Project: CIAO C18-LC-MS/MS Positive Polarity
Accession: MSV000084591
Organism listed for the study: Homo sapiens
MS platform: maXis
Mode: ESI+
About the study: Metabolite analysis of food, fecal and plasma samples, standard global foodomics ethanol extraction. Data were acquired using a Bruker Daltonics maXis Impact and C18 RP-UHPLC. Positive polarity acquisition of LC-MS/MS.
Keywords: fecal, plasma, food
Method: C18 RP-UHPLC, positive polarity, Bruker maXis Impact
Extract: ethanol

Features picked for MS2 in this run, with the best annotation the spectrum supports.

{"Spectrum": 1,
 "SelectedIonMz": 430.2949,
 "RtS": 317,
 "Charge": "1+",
 "msms": [[412.2833, 999, "C26H38NO3+"], [337.2513, 824, "C24H33O+"], [319.2416, 634, "C24H31+"], [209.1323, 495, "C16H17+"], [213.1628, 454, "C16H21+"], [227.1425, 414, "C16H19O+"], [199.1479, 404, "C15H19+"], [159.1150, 362], [338.2563, 337], [227.1781, 266, "C17H23+"], [171.1165, 260, "C13H15+"], [211.1479, 237, "C16H19+"], [158.0803, 228, "C7H12NO3+"], [241.1938, 226, "C18H25+"], [295.2425, 215], [161.1324, 208, "C12H17+"], [123.0807, 205], [157.1008, 201, "C12H13+"], [145.1006, 186, "C11H13+"], [201.1644, 171], [133.1004, 166, "C10H13+"], [185.1308, 163, "C14H17+"], [223.1499, 163], [210.1331, 157], [183.1148, 155], [293.2283, 150], [413.2884, 145], [147.1150, 141]]}
Assignment: The ion is C26H40NO4+.

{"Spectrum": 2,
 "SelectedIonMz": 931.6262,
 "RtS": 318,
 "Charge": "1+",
 "msms": [[412.2849, 999, "C29H36N2+•"], [430.2952, 546, "C29H38N2O+•"], [466.3169, 284, "C29H42N2O3+•"], [413.2895, 255], [448.3053, 224, "C29H40N2O2+•"], [337.2520, 177, "C24H33O+"], [431.2986, 157], [467.3199, 84], [449.3105, 65], [338.2565, 50], [319.2435, 38], [488.3007, 20], [414.2879, 20], [432.3015, 20]]}
Assignment: The ion is C52H87N2O12+.
Possible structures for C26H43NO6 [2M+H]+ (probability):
  glycocholic acid, CC(CCC(=O)NCC(=O)O)C1CCC2C3C(O)CC4CC(O)CCC4(C)C3CC(O)C12C: 0.30
  none of these: 0.70

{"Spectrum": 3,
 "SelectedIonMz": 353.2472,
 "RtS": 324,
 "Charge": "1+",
 "msms": [[143.0849, 999, "C11H11+"], [145.1011, 934, "C11H13+"], [157.1012, 720, "C12H13+"], [235.1478, 708, "C18H19+"], [209.1325, 706, "C16H17+"], [185.1322, 661, "C14H17+"], [253.1573, 622, "C18H21O+"], [353.2473, 610, "precursor"], [245.1535, 569], [297.1855, 545], [271.1689, 490, "C18H23O2+"], [225.1615, 487], [171.1159, 483, "C13H15+"], [183.1169, 470, "C14H15+"], [317.2244, 445, "C24H29+"], [335.2356, 431, "C24H31O+"], [227.1432, 410], [169.1006, 385, "C13H13+"], [197.1309, 384, "C15H17+"], [285.1835, 383, "C19H25O2+"], [243.1388, 320], [199.1490, 287], [107.0841, 273, "C8H11+"], [119.0843, 259, "C9H11+"], [210.1383, 257], [170.1079, 231, "C13H14+•"], [159.1156, 226, "C12H15+"], [95.0851, 210, "C7H11+"]]}
Assignment: The ion is C24H33O2+. Likely class: Steroids and steroid derivatives. May be an in-source fragment.

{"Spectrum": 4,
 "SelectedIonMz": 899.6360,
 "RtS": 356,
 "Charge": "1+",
 "msms": [[414.3005, 999, "C29H38N2+•"], [415.3041, 251], [432.3109, 199, "C29H40N2O+•"], [450.3203, 145, "C26H44NO5+"], [339.2665, 79, "C24H35O+"], [416.3080, 45], [433.3145, 42], [451.3246, 39], [321.2563, 29]]}
Assignment: The ion is C52H87N2O10+.
Possible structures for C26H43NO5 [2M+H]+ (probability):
  Glycoursodeoxycholic acid, CC(CCC(=O)NCC(=O)O)C1CCC2C3C(O)CC4CC(O)CCC4(C)C3CCC12C: 0.30
  glycodeoxycholic acid, CC(CCC(=O)NCC(=O)O)C1CCC2C3CCC4CC(O)CCC4(C)C3CC(O)C12C: 0.06
  Glycohyodeoxycholic acid, CC(CCC(=O)NCC(=O)O)C1CCC2C3CC(O)C4CC(O)CCC4(C)C3CCC12C: 0.05
  none of these: 0.59

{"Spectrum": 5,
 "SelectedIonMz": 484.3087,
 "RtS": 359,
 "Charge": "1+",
 "msms": [[162.1116, 999, "C7H16NO3+"], [126.0207, 490, "C2H8NO3S+"], [466.2985, 263], [341.2858, 228, "C21H41OS+"], [123.0406, 218], [323.2741, 185], [137.0553, 173], [163.1142, 167], [426.1895, 148], [209.0798, 139], [237.1073, 134], [467.3029, 132, "C26H45NO4S+•"], [181.0829, 125], [121.1004, 116], [342.2849, 105], [179.1043, 101], [267.1175, 99], [223.0933, 94], [149.1327, 92, "C11H17+"], [161.1302, 86], [324.2748, 85], [139.0710, 85], [169.0852, 84, "C9H13O3+"], [213.1633, 78, "C16H21+"], [193.0806, 76], [135.1160, 75, "C10H15+"], [413.3081, 75], [189.1628, 71, "C14H21+"]]}
Assignment: [M+H]+ of C26H45NO5S: Taurolithocholic acid, CC(CCC(=O)NCCS(=O)(=O)O)C1CCC2C3CCC4CC(O)CCC4(C)C3CCC12C, or an isomer much like it.
Possible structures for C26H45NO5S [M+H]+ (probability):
  Taurolithocholic acid, CC(CCC(=O)NCCS(=O)(=O)O)C1CCC2C3CCC4CC(O)CCC4(C)C3CCC12C: 0.46
  CC(CCC(=O)NCCS(=O)(=O)O)C1CCC2C3C(O)CC4CCCCC4(C)C3CCC12C: 0.08
  CC(CCC(=O)NCCS(=O)(=O)O)C1CCC2C3CCC4CC(O)CCC4(C)C3CC(C)C12: 0.04
  none of these: 0.42

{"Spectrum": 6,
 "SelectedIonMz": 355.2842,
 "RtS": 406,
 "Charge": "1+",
 "msms": [[95.0852, 999, "C7H11+"], [81.0694, 828, "C6H9+"], [109.1007, 759, "C8H13+"], [123.0798, 441], [93.0690, 435, "C7H9+"], [147.1159, 426, "C11H15+"], [121.1004, 423], [161.1326, 375, "C12H17+"], [133.1017, 370], [105.0698, 340, "C8H9+"], [263.2359, 323, "C18H31O+"], [107.0853, 273, "C8H11+"], [119.0845, 263, "C9H11+"], [135.1168, 242, "C10H15+"], [163.1492, 242], [83.0849, 233, "C6H11+"], [245.2234, 223], [123.1145, 222], [91.0532, 214, "C7H7+"], [97.0647, 187, "C6H9O+"], [67.0541, 183, "C5H7+"], [209.0821, 179], [125.0949, 177, "C8H13O+"], [223.0933, 177], [109.0640, 166, "C7H9O+"], [97.1013, 164, "C7H13+"], [137.0953, 162, "C9H13O+"], [159.1159, 152, "C12H15+"]]}
Assignment: Ion formula probably C21H39O4+.
